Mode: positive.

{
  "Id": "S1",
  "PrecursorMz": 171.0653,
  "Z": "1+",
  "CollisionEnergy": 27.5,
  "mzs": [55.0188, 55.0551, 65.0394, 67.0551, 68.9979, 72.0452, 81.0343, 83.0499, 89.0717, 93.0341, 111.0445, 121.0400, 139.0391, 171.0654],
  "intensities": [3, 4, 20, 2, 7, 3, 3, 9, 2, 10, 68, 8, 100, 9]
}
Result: Ion C8H11O4+, likely [M+H]+ of C8H10O4; structure open. (p = 0.92).
Assigned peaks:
- m/z 55.0551 C4H7+
- m/z 65.0394 C5H5+
- m/z 68.9979 C3HO2+
- m/z 83.0499 C5H7O+ (C3H4O3 lost)
- m/z 93.0341 C6H5O+ (C2H6O3 lost)
- m/z 111.0445 C6H7O2+ (C2H4O2 lost)
- m/z 139.0391 C7H7O3+ (CH4O lost)
- m/z 171.0654 C8H11O4+ precursor

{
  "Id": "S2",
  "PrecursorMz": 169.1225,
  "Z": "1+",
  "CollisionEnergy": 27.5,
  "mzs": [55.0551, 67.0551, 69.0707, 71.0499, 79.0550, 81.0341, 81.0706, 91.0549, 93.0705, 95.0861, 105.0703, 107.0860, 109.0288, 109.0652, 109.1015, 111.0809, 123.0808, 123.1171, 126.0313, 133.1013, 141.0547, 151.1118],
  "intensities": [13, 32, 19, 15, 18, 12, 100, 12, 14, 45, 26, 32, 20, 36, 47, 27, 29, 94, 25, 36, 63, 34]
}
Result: Ion formula C10H17O2+; adduct and structure open. (p = 1.00).
Assigned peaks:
- m/z 55.0551 C4H7+
- m/z 67.0551 C5H7+
- m/z 69.0707 C5H9+
- m/z 71.0499 C4H7O+ (C6H10O lost)
- m/z 79.0550 C6H7+ (C4H10O2 lost)
- m/z 81.0341 C5H5O+ (C5H12O lost)
- m/z 81.0706 C6H9+ (C4H8O2 lost)
- m/z 91.0549 C7H7+ (C3H10O2 lost)
- m/z 93.0705 C7H9+ (C3H8O2 lost)
- m/z 95.0861 C7H11+ (C3H6O2 lost)
- m/z 105.0703 C8H9+ (C2H8O2 lost)
- m/z 107.0860 C8H11+ (C2H6O2 lost)
- m/z 109.0652 C7H9O+ (C3H8O lost)
- m/z 109.1015 C8H13+ (C2H4O2 lost)
- m/z 111.0809 C7H11O+ (C3H6O lost)
- m/z 123.0808 C8H11O+ (C2H6O lost)
- m/z 123.1171 C9H15+ (CH2O2 lost)
- m/z 133.1013 C10H13+ (2 H2O lost)
- m/z 151.1118 C10H15O+ (H2O lost)

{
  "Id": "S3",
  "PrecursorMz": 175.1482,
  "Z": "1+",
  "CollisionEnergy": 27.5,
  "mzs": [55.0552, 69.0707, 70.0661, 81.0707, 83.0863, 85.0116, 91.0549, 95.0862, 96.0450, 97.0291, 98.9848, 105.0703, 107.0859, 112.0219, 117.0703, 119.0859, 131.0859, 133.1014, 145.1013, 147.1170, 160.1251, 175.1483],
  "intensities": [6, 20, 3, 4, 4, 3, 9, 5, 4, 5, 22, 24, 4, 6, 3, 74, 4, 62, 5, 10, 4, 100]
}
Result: Ion formula C13H19+; adduct and structure open. (p = 1.00).
Assigned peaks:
- m/z 55.0552 C4H7+
- m/z 69.0707 C5H9+
- m/z 81.0707 C6H9+ (C7H10 lost)
- m/z 83.0863 C6H11+ (C7H8 lost)
- m/z 91.0549 C7H7+ (C6H12 lost)
- m/z 95.0862 C7H11+ (C6H8 lost)
- m/z 105.0703 C8H9+ (C5H10 lost)
- m/z 107.0859 C8H11+ (C5H8 lost)
- m/z 117.0703 C9H9+ (C4H10 lost)
- m/z 119.0859 C9H11+ (C4H8 lost)
- m/z 131.0859 C10H11+ (C3H8 lost)
- m/z 133.1014 C10H13+ (C3H6 lost)
- m/z 145.1013 C11H13+ (C2H6 lost)
- m/z 147.1170 C11H15+ (C2H4 lost)
- m/z 175.1483 C13H19+ precursor
Ranked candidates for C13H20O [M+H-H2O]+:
- 2,5,5-trimethyl-1,3,6,7-tetrahydronaphthalen-2-ol, CC1(O)CC=C2C(=CCCC2(C)C)C1, p=0.12
- CC1=CC2=CC(O)CC(C)(C)C2CC1 (in silico), p=0.03
- none of these, p=0.85

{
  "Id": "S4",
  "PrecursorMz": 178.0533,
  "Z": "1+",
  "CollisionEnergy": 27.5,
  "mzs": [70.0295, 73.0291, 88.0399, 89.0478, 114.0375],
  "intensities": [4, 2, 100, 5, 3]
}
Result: Ion C6H12NO3S+, likely [M+H]+ of C6H11NO3S; structure open. Class: Carboxylic acids and derivatives. (p = 0.88).
Assigned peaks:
- m/z 70.0295 C3H4NO+
- m/z 88.0399 C3H6NO2+ (C3H6OS lost)
Ranked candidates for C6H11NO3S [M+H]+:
- S-(1-Propenyl)-cysteine sulfoxide, CC=C[S+]([O-])CC(N)C(=O)O, p=0.36
- 5-methyl-1-oxido-1,4-thiazinan-1-ium-3-carboxylic acid, CC1C[S+]([O-])CC(C(=O)O)N1, p=0.04
- none of these, p=0.60

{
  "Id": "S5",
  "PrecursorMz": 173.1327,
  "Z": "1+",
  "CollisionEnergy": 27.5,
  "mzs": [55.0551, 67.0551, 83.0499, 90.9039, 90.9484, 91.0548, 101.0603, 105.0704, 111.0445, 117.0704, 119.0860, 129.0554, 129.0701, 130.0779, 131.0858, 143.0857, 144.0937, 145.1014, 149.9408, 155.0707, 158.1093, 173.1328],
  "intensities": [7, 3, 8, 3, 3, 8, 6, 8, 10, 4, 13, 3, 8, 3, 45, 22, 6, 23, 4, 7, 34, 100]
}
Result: Ion formula C13H17+; adduct and structure open. (p = 1.00).
Assigned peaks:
- m/z 55.0551 C4H7+
- m/z 67.0551 C5H7+
- m/z 91.0548 C7H7+ (C6H10 lost)
- m/z 105.0704 C8H9+ (C5H8 lost)
- m/z 117.0704 C9H9+ (C4H8 lost)
- m/z 119.0860 C9H11+ (C4H6 lost)
- m/z 129.0701 C10H9+ (C3H8 lost)
- m/z 131.0858 C10H11+ (C3H6 lost)
- m/z 143.0857 C11H11+ (C2H6 lost)
- m/z 144.0937 C11H12+•
- m/z 145.1014 C11H13+ (C2H4 lost)
- m/z 158.1093 C12H14+•
- m/z 173.1328 C13H17+ precursor

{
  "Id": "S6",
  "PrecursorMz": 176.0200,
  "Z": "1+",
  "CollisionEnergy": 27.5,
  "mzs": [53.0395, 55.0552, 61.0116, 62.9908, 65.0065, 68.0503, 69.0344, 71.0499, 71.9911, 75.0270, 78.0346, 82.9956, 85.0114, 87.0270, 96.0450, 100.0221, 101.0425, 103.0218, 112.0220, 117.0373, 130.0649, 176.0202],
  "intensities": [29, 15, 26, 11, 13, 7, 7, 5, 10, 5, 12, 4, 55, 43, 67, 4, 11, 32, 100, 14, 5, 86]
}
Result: Tentative: 1-Methylsulfinylbutenyl isothiocyante (C6H9NOS2, [M+H]+), CS(=O)C=CCCN=C=S, or a close isomer. Belongs to Organosulfur compounds > Sulfoxides.
Assigned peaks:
- m/z 61.0116 C2H5S+
- m/z 71.9911 C2H2NS+
- m/z 78.0346 C5H4N+ (CH6OS2 lost)
- m/z 85.0114 C4H5S+ (C2H5NOS lost)
- m/z 87.0270 C4H7S+ (C2H3NOS lost)
- m/z 96.0450 C5H6NO+ (CH4S2 lost)
- m/z 101.0425 C5H9S+ (CHNOS lost)
- m/z 103.0218 C4H7OS+ (C2H3NS lost)
- m/z 112.0220 C5H6NS+ (CH4OS lost)
- m/z 117.0373 C5H9OS+ (CHNS lost)
- m/z 176.0202 C6H10NOS2+ precursor

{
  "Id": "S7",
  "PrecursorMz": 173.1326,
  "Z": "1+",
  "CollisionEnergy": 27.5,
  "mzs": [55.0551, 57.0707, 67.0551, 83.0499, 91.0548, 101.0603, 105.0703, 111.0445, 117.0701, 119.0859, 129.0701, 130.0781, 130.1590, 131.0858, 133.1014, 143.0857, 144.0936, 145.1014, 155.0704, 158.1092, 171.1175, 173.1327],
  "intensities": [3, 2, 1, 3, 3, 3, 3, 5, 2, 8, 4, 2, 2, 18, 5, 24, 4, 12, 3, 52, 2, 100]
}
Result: Ion formula C13H17+; adduct and structure open. (p = 1.00).
Assigned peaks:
- m/z 55.0551 C4H7+
- m/z 91.0548 C7H7+ (C6H10 lost)
- m/z 105.0703 C8H9+ (C5H8 lost)
- m/z 119.0859 C9H11+ (C4H6 lost)
- m/z 129.0701 C10H9+ (C3H8 lost)
- m/z 131.0858 C10H11+ (C3H6 lost)
- m/z 133.1014 C10H13+ (C3H4 lost)
- m/z 143.0857 C11H11+ (C2H6 lost)
- m/z 145.1014 C11H13+ (C2H4 lost)
- m/z 158.1092 C12H14+•
- m/z 173.1327 C13H17+ precursor
Ranked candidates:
- 1,1,6-Trimethyl-1,2-dihydronaphthalene, Cc1ccc2c(c1)C=CCC2(C)C as [M+H]+, p=0.19
- 4,6,7-trimethyl-1,2,3,4-tetrahydronaphthalen-1-ol, Cc1cc2c(cc1C)C(O)CCC2C as [M+H-H2O]+, p=0.09
- 2,2,4,7-tetramethyl-1,3-dihydroinden-1-ol, Cc1ccc(C)c2c1CC(C)(C)C2O as [M+H-H2O]+, p=0.05
- none of these, p=0.67

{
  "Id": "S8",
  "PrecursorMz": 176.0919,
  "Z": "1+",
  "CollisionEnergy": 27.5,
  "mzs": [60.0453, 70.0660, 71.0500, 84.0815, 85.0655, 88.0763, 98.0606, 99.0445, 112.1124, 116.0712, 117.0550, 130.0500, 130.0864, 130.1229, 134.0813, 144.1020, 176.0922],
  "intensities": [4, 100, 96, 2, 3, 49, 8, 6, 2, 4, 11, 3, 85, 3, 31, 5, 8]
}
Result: Ion C7H14NO4+, likely [M+H]+ of C7H13NO4; structure open. (p = 0.99).
Assigned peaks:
- m/z 70.0660 C4H8N+
- m/z 71.0500 C4H7O+
- m/z 88.0763 C4H10NO+ (C3H4O3 lost)
- m/z 98.0606 C5H8NO+ (C2H6O3 lost)
- m/z 99.0445 C5H7O2+ (C2H7NO2 lost)
- m/z 116.0712 C5H10NO2+ (C2H4O2 lost)
- m/z 117.0550 C5H9O3+ (C2H5NO lost)
- m/z 130.0864 C6H12NO2+ (CH2O2 lost)
- m/z 134.0813 C5H12NO3+ (C2H2O lost)
- m/z 176.0922 C7H14NO4+ precursor
Ranked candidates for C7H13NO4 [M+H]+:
- 5-acetamido-2-hydroxypentanoic acid, CC(=O)NCCCC(O)C(=O)O, p=0.11
- 2-acetamido-5-hydroxypentanoic acid, CC(=O)NC(CCCO)C(=O)O (in silico), p=0.07
- none of these, p=0.82

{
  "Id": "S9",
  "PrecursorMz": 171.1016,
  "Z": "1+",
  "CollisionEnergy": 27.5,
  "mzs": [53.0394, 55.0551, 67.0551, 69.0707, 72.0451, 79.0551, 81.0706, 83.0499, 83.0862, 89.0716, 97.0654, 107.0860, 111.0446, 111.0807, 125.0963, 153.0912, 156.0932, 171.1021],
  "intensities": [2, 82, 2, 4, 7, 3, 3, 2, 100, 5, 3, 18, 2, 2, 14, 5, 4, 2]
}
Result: Ion formula C9H15O3+; adduct and structure open. (p = 1.00).
Assigned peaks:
- m/z 55.0551 C4H7+
- m/z 83.0862 C6H11+ (C3H4O3 lost)
- m/z 107.0860 C8H11+ (CH2O2 + H2O lost)
- m/z 125.0963 C8H13O+ (CH2O2 lost)
- m/z 153.0912 C9H13O2+ (H2O lost)
- m/z 171.1021 C9H15O3+ precursor

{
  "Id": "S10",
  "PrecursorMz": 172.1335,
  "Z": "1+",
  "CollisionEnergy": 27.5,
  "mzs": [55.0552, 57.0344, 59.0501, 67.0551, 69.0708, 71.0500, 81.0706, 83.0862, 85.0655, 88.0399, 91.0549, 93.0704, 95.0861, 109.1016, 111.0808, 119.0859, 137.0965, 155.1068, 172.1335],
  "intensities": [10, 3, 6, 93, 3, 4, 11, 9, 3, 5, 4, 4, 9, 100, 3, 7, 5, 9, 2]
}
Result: Ion formula C9H18NO2+; adduct and structure open. (p = 1.00).
Assigned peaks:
- m/z 55.0552 C4H7+
- m/z 59.0501 C3H7O+
- m/z 67.0551 C5H7+
- m/z 81.0706 C6H9+ (C3H9NO2 lost)
- m/z 83.0862 C6H11+ (C3H7NO2 lost)
- m/z 91.0549 C7H7+ (C2H11NO2 lost)
- m/z 95.0861 C7H11+ (C2H7NO2 lost)
- m/z 109.1016 C8H13+ (CH5NO2 lost)
- m/z 119.0859 C9H11+ (2 H2O + NH3 lost)
- m/z 137.0965 C9H13O+ (H2O + NH3 lost)
- m/z 155.1068 C9H15O2+ (NH3 lost)
- m/z 172.1335 C9H18NO2+ precursor

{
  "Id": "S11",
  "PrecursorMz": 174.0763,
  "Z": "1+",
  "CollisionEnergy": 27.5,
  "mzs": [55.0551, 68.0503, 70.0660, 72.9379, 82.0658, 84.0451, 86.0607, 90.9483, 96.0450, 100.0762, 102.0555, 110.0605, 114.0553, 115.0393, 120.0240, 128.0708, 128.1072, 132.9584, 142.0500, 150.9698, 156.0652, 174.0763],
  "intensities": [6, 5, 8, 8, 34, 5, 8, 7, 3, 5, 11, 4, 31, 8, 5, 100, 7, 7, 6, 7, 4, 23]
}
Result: Ion C7H12NO4+, likely [M+H]+ of C7H11NO4; structure open. (p = 0.77).
Assigned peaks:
- m/z 55.0551 C4H7+
- m/z 68.0503 C4H6N+
- m/z 70.0660 C4H8N+
- m/z 82.0658 C5H8N+ (C2H4O4 lost)
- m/z 84.0451 C4H6NO+ (C3H6O3 lost)
- m/z 86.0607 C4H8NO+ (C3H4O3 lost)
- m/z 100.0762 C5H10NO+ (C2H2O3 lost)
- m/z 102.0555 C4H8NO2+ (C3H4O2 lost)
- m/z 110.0605 C6H8NO+ (CH2O2 + H2O lost)
- m/z 114.0553 C5H8NO2+ (C2H4O2 lost)
- m/z 115.0393 C5H7O3+ (C2H5NO lost)
- m/z 128.0708 C6H10NO2+ (CH2O2 lost)
- m/z 142.0500 C6H8NO3+ (CH4O lost)
- m/z 156.0652 C7H10NO3+ (H2O lost)
- m/z 174.0763 C7H12NO4+ precursor

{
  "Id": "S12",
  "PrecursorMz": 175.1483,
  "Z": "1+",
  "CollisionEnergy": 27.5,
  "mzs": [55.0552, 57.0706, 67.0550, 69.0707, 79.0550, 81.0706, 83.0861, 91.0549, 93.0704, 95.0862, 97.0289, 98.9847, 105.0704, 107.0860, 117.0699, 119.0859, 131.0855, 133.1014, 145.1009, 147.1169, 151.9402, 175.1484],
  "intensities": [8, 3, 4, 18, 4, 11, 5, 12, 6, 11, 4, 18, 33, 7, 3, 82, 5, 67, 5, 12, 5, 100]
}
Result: Ion formula C13H19+; adduct and structure open. (p = 1.00).
Assigned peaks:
- m/z 55.0552 C4H7+
- m/z 67.0550 C5H7+
- m/z 69.0707 C5H9+
- m/z 79.0550 C6H7+ (C7H12 lost)
- m/z 81.0706 C6H9+ (C7H10 lost)
- m/z 83.0861 C6H11+ (C7H8 lost)
- m/z 91.0549 C7H7+ (C6H12 lost)
- m/z 93.0704 C7H9+ (C6H10 lost)
- m/z 95.0862 C7H11+ (C6H8 lost)
- m/z 105.0704 C8H9+ (C5H10 lost)
- m/z 107.0860 C8H11+ (C5H8 lost)
- m/z 119.0859 C9H11+ (C4H8 lost)
- m/z 131.0855 C10H11+ (C3H8 lost)
- m/z 133.1014 C10H13+ (C3H6 lost)
- m/z 145.1009 C11H13+ (C2H6 lost)
- m/z 147.1169 C11H15+ (C2H4 lost)
- m/z 175.1484 C13H19+ precursor
Ranked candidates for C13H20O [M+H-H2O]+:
- 2,5,5-trimethyl-1,3,6,7-tetrahydronaphthalen-2-ol, CC1(O)CC=C2C(=CCCC2(C)C)C1, p=0.12
- CC1=CC2=CC(O)CC(C)(C)C2CC1 (in silico), p=0.03
- none of these, p=0.85

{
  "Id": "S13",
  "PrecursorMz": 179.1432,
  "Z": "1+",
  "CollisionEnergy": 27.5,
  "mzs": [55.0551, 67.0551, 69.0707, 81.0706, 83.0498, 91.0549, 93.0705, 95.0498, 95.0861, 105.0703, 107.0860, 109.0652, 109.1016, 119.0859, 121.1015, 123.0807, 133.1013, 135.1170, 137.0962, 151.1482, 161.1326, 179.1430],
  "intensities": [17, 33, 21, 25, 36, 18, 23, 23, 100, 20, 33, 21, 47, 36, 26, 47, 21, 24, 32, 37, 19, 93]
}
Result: Ion formula C12H19O+; adduct and structure open. (p = 1.00).
Assigned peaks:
- m/z 55.0551 C4H7+
- m/z 67.0551 C5H7+
- m/z 69.0707 C5H9+
- m/z 81.0706 C6H9+ (C6H10O lost)
- m/z 83.0498 C5H7O+ (C7H12 lost)
- m/z 91.0549 C7H7+ (C5H12O lost)
- m/z 93.0705 C7H9+ (C5H10O lost)
- m/z 95.0498 C6H7O+ (C6H12 lost)
- m/z 95.0861 C7H11+ (C5H8O lost)
- m/z 105.0703 C8H9+ (C4H10O lost)
- m/z 107.0860 C8H11+ (C4H8O lost)
- m/z 109.0652 C7H9O+ (C5H10 lost)
- m/z 109.1016 C8H13+ (C4H6O lost)
- m/z 119.0859 C9H11+ (C3H8O lost)
- m/z 121.1015 C9H13+ (C3H6O lost)
- m/z 123.0807 C8H11O+ (C4H8 lost)
- m/z 133.1013 C10H13+ (C2H6O lost)
- m/z 135.1170 C10H15+ (C2H4O lost)
- m/z 137.0962 C9H13O+ (C3H6 lost)
- m/z 151.1482 C11H19+ (CO lost)
- m/z 161.1326 C12H17+ (H2O lost)
- m/z 179.1430 C12H19O+ precursor

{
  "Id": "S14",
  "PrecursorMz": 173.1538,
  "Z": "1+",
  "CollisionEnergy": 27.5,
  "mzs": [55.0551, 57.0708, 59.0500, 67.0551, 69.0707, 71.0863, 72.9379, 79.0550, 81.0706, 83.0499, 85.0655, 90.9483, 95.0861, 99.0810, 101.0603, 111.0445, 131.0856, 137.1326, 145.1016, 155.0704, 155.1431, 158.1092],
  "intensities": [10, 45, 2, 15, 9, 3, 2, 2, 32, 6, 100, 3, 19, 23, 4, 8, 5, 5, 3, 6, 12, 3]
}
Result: Ion C10H21O2+, likely [M+H]+ of C10H20O2; structure open. (p = 0.92).
Assigned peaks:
- m/z 55.0551 C4H7+
- m/z 57.0708 C4H9+
- m/z 67.0551 C5H7+
- m/z 69.0707 C5H9+
- m/z 81.0706 C6H9+ (C4H12O2 lost)
- m/z 83.0499 C5H7O+ (C5H14O lost)
- m/z 85.0655 C5H9O+ (C5H12O lost)
- m/z 95.0861 C7H11+ (C3H10O2 lost)
- m/z 99.0810 C6H11O+ (C4H10O lost)
- m/z 101.0603 C5H9O2+ (C5H12 lost)
- m/z 137.1326 C10H17+ (2 H2O lost)
- m/z 155.1431 C10H19O+ (H2O lost)
Ranked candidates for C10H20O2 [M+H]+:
- 1-(5-methyloxolan-2-yl)pentan-1-ol, CCCCC(O)C1CCC(C)O1, p=0.16
- 3-methyl-1-(5-methyloxolan-2-yl)butan-1-ol, CC(C)CC(O)C1CCC(C)O1, p=0.04
- 2-methyl-1-(5-methyloxolan-2-yl)butan-1-ol, CCC(C)C(O)C1CCC(C)O1, p=0.04
- none of these, p=0.76

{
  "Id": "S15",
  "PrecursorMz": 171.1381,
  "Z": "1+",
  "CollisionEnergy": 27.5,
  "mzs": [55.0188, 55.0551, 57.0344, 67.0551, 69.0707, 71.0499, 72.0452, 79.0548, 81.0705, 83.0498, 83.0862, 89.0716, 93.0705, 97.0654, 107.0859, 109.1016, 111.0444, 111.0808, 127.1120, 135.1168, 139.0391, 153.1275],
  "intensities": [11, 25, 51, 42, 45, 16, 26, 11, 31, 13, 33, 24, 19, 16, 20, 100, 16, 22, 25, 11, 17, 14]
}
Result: Ion C10H19O2+, likely [M+H]+ of C10H18O2; structure open. (p = 0.97).
Assigned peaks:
- m/z 55.0188 C3H3O+
- m/z 55.0551 C4H7+
- m/z 57.0344 C3H5O+
- m/z 67.0551 C5H7+
- m/z 69.0707 C5H9+
- m/z 71.0499 C4H7O+
- m/z 79.0548 C6H7+ (C4H12O2 lost)
- m/z 81.0705 C6H9+ (C4H10O2 lost)
- m/z 83.0498 C5H7O+ (C5H12O lost)
- m/z 83.0862 C6H11+ (C4H8O2 lost)
- m/z 93.0705 C7H9+ (C3H10O2 lost)
- m/z 97.0654 C6H9O+ (C4H10O lost)
- m/z 107.0859 C8H11+ (C2H8O2 lost)
- m/z 109.1016 C8H13+ (C2H6O2 lost)
- m/z 111.0808 C7H11O+ (C3H8O lost)
- m/z 127.1120 C8H15O+ (C2H4O lost)
- m/z 135.1168 C10H15+ (2 H2O lost)
- m/z 153.1275 C10H17O+ (H2O lost)

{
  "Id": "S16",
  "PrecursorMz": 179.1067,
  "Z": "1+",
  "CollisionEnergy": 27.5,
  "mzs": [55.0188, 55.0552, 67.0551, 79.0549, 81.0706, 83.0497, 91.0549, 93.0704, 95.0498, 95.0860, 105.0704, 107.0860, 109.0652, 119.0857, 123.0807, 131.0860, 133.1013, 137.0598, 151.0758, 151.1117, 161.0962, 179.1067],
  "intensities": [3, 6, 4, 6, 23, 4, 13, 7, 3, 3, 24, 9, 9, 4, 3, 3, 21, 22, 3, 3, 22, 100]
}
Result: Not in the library, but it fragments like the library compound (CCC=Cc1oc(O)c2c1CCC=C2) offset by -12.0000 = -C. Likely C11H14O2, observed as [M+H]+. The formula is firmer than the structure.
Assigned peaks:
- m/z 55.0552 C4H7+
- m/z 67.0551 C5H7+
- m/z 79.0549 C6H7+
- m/z 81.0706 C6H9+ (C5H6O2 lost)
- m/z 83.0497 C5H7O+ (C6H8O lost)
- m/z 91.0549 C7H7+ (C4H8O2 lost)
- m/z 93.0704 C7H9+ (C4H6O2 lost)
- m/z 95.0498 C6H7O+ (C5H8O lost)
- m/z 95.0860 C7H11+ (C4H4O2 lost)
- m/z 105.0704 C8H9+ (C3H6O2 lost)
- m/z 107.0860 C8H11+ (C3H4O2 lost)
- m/z 109.0652 C7H9O+ (C4H6O lost)
- m/z 119.0857 C9H11+ (C2H4O2 lost)
- m/z 131.0860 C10H11+ (CH4O2 lost)
- m/z 133.1013 C10H13+ (CH2O2 lost)
- m/z 137.0598 C8H9O2+ (C3H6 lost)
- m/z 151.1117 C10H15O+ (CO lost)
- m/z 161.0962 C11H13O+ (H2O lost)
- m/z 179.1067 C11H15O2+ precursor

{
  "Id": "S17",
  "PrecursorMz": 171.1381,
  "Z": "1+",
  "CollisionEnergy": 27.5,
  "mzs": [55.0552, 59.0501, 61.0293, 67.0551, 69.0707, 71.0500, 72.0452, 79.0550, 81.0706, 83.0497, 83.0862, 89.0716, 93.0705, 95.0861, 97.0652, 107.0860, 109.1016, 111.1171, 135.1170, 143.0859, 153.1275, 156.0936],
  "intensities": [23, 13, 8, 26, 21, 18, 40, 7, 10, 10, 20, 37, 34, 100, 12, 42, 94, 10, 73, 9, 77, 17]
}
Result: Ion C10H19O2+, likely [M+H]+ of C10H18O2; structure open. (p = 0.95).
Assigned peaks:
- m/z 55.0552 C4H7+
- m/z 59.0501 C3H7O+
- m/z 61.0293 C2H5O2+
- m/z 67.0551 C5H7+
- m/z 69.0707 C5H9+
- m/z 71.0500 C4H7O+
- m/z 79.0550 C6H7+ (C4H12O2 lost)
- m/z 81.0706 C6H9+ (C4H10O2 lost)
- m/z 83.0497 C5H7O+ (C5H12O lost)
- m/z 83.0862 C6H11+ (C4H8O2 lost)
- m/z 93.0705 C7H9+ (C3H10O2 lost)
- m/z 95.0861 C7H11+ (C3H8O2 lost)
- m/z 97.0652 C6H9O+ (C4H10O lost)
- m/z 107.0860 C8H11+ (C2H8O2 lost)
- m/z 109.1016 C8H13+ (C2H6O2 lost)
- m/z 111.1171 C8H15+ (C2H4O2 lost)
- m/z 135.1170 C10H15+ (2 H2O lost)
- m/z 153.1275 C10H17O+ (H2O lost)

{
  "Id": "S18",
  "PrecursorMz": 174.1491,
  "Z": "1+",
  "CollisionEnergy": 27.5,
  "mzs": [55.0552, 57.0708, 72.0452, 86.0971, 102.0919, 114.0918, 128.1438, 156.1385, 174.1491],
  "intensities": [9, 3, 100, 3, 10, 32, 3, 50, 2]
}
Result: Ion C9H20NO2+, likely [M+H]+ of C9H19NO2; structure open. (p = 0.98).
Assigned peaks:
- m/z 55.0552 C4H7+
- m/z 72.0452 C3H6NO+
- m/z 102.0919 C5H12NO+ (C4H8O lost)
- m/z 114.0918 C6H12NO+ (C3H8O lost)
- m/z 156.1385 C9H18NO+ (H2O lost)
- m/z 174.1491 C9H20NO2+ precursor

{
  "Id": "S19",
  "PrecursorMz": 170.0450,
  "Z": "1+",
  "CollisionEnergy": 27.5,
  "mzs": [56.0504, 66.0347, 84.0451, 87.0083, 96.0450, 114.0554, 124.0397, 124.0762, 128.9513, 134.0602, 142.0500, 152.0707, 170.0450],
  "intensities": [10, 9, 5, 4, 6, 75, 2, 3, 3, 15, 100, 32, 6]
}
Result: Ion formula C7H8NO4+; adduct and structure open. (p = 1.00).
Assigned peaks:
- m/z 56.0504 C3H6N+
- m/z 66.0347 C4H4N+
- m/z 84.0451 C4H6NO+ (C3H2O3 lost)
- m/z 87.0083 C3H3O3+ (C4H5NO lost)
- m/z 96.0450 C5H6NO+ (C2H2O3 lost)
- m/z 114.0554 C5H8NO2+ (C2O2 lost)
- m/z 142.0500 C6H8NO3+ (CO lost)
- m/z 170.0450 C7H8NO4+ precursor
Ranked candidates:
- Macpca, O=C(O)CC(=O)NC1(C(=O)O)CC1 as [M+H-H2O]+, p=0.22
- CC(O)C(NC(=O)CC(=O)O)C(=O)O as [M+H-2H2O]+ (in silico), p=0.04
- none of these, p=0.74

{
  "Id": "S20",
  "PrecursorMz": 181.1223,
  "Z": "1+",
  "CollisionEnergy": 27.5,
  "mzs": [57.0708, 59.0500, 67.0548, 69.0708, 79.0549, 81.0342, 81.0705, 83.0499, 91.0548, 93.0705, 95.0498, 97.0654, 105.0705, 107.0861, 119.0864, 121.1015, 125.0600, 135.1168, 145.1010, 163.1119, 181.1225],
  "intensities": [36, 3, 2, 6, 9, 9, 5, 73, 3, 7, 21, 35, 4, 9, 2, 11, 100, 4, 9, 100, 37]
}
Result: Ion formula C11H17O2+; adduct and structure open. (p = 1.00).
Assigned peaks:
- m/z 57.0708 C4H9+
- m/z 69.0708 C5H9+
- m/z 79.0549 C6H7+
- m/z 81.0342 C5H5O+
- m/z 81.0705 C6H9+
- m/z 83.0499 C5H7O+ (C6H10O lost)
- m/z 93.0705 C7H9+ (C4H8O2 lost)
- m/z 95.0498 C6H7O+ (C5H10O lost)
- m/z 97.0654 C6H9O+ (C5H8O lost)
- m/z 105.0705 C8H9+ (C3H8O2 lost)
- m/z 107.0861 C8H11+ (C3H6O2 lost)
- m/z 121.1015 C9H13+ (C2H4O2 lost)
- m/z 125.0600 C7H9O2+ (C4H8 lost)
- m/z 135.1168 C10H15+ (CH2O2 lost)
- m/z 145.1010 C11H13+ (2 H2O lost)
- m/z 163.1119 C11H15O+ (H2O lost)
- m/z 181.1225 C11H17O2+ precursor

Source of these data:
Source given for the study: Begonia cucullata
Mass spectrometer: Q Exactive
Study: Reference metabolome of Begonia cucullata, several tissues, redundant spectra removed
